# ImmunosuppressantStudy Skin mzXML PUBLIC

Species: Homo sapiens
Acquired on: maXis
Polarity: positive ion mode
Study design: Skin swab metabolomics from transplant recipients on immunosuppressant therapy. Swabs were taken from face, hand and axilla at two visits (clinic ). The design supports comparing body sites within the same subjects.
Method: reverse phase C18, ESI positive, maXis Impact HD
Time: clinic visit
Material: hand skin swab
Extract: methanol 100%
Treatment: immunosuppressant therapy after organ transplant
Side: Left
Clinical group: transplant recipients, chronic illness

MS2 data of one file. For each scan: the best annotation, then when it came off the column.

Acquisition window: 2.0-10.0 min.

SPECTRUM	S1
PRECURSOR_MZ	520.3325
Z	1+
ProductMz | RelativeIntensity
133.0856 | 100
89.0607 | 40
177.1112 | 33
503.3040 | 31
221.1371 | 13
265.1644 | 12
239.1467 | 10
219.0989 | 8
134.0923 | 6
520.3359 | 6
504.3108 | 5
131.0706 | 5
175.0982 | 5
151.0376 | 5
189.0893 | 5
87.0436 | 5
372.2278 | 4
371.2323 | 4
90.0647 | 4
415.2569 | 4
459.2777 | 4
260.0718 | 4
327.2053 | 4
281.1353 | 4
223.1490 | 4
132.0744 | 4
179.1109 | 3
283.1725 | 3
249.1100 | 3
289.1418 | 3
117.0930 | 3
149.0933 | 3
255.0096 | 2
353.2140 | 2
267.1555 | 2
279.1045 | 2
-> Formula C22H46O12, ion [M+NH4]+. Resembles undecaethylene glycol (OCCOCCOCCOCCOCCOCCOCCOCCOCCOCCOCCO) but not peak for peak; possibly an isomer. Retention time: 166 s.
Annotated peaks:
87.0436 = C4H7O2+
89.0607 = C4H9O2+
131.0706 = C6H11O3+
221.1371 = C10H21O5+
503.3040 = C22H47O12+
520.3359 = C22H50NO12+ (precursor)

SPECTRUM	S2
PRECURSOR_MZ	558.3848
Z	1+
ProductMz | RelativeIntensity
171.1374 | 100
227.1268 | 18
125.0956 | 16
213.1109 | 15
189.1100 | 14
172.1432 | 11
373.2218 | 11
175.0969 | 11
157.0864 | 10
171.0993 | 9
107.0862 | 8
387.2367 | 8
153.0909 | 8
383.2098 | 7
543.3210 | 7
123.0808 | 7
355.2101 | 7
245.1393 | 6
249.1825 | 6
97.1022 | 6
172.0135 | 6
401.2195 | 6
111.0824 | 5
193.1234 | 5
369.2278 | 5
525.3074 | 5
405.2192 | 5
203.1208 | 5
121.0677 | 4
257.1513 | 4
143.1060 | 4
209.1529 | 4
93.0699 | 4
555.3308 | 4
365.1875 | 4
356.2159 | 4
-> Likely formula C26H52O11 ([M+NH4]+, ion C26H56NO11+). Class: Fatty Acyls. Retention time: 298 s.
Chance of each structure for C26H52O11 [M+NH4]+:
0.41 CCCCCCCC(=O)OCCOCCOCCOCCOCCOCCOCCOCCOCCO
0.18 CCCCC(CC)C(=O)OCCOCCOCCOCCOCCOCCOCCOCCOCCO
0.41 not listed
Annotated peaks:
93.0699 = C7H9+
97.1022 = C7H13+
107.0862 = C8H11+
123.0808 = C8H11O+
125.0956 = C8H13O+
143.1060 = C8H15O2+
153.0909 = C9H13O2+
157.0864 = C8H13O3+
171.1374 = C10H19O2+
175.0969 = C8H15O4+
193.1234 = C12H17O2+
209.1529 = C13H21O2+
213.1109 = C11H17O4+
227.1268 = C12H19O4+
245.1393 = C12H21O5+

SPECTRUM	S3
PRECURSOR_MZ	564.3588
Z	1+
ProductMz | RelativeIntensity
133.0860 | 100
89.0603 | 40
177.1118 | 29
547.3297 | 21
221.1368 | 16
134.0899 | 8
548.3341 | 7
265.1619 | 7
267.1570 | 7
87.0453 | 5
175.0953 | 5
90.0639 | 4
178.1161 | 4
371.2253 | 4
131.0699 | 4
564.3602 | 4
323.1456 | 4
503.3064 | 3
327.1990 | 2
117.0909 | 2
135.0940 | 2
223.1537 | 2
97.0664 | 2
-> C24H50O13, seen as [M+NH4]+; assigned to dodecaethylene glycol, OCCOCCOCCOCCOCCOCCOCCOCCOCCOCCOCCOCCO. Class: Organooxygen compounds. Retention time: 171 s.
Chance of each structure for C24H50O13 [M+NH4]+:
0.94 dodecaethylene glycol, OCCOCCOCCOCCOCCOCCOCCOCCOCCOCCOCCOCCO
0.06 not listed
Annotated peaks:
89.0603 = C4H9O2+ (piece *CCOCCO)
547.3297 = C24H51O13+
564.3602 = C24H54NO13+ (precursor)

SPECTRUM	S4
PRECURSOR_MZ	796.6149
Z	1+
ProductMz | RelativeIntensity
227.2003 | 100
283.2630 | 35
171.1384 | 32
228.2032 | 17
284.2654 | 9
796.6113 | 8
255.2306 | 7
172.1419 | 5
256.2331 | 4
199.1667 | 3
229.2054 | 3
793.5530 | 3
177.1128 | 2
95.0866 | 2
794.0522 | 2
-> Likely formula C42H82O12 ([M+NH4]+, ion C42H86NO12+). Retention time: 531 s.
Chance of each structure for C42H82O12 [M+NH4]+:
0.30 CCCCCCCCCCCCCCCC(=O)OCCOCCOCCOCCOCCOCCOCCOCCOCCOC(=O)CCCCCCC
0.26 CCCCCCCCCCCC(=O)OCCOCCOCCOCCOCCOCCOCCOCCOCCOC(=O)CCCCCCCCCCC
0.04 CCCCCCCCCCCCCCCC(=O)OCCOCCOCCOCCOCCOCCOCCOCCOCCOC(=O)C(CC)CCCC
0.40 not listed
Annotated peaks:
171.1384 = C10H19O2+
227.2003 = C14H27O2+
255.2306 = C16H31O2+
283.2630 = C18H35O2+
796.6113 = C42H86NO12+ (precursor)

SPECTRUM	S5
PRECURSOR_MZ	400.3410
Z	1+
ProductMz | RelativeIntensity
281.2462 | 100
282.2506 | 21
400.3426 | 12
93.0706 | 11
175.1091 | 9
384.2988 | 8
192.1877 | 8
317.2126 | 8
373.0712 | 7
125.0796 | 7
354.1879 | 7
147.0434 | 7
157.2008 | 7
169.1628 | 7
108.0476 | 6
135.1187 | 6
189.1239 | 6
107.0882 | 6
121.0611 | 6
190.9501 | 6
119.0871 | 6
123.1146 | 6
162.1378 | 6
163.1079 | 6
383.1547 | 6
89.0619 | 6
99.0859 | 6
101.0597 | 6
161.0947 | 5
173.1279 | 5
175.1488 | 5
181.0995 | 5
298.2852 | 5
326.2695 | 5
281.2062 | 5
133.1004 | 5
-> The ion is C23H46NO4+. Retention time: 354 s.
Chance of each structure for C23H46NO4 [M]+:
0.34 2-[(3S)-3-acetyloxyhexadecanoyl]oxyethyl-trimethylazanium, CCCCCCCCCCCCCC(CC(=O)OCC[N+](C)(C)C)OC(C)=O
0.66 not listed
Annotated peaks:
93.0706 = C7H9+
101.0597 = C5H9O2+
175.1488 = C13H19+
281.2462 = C18H33O2+
326.2695 = C19H36NO3+
400.3426 = C23H46NO4+ (precursor)
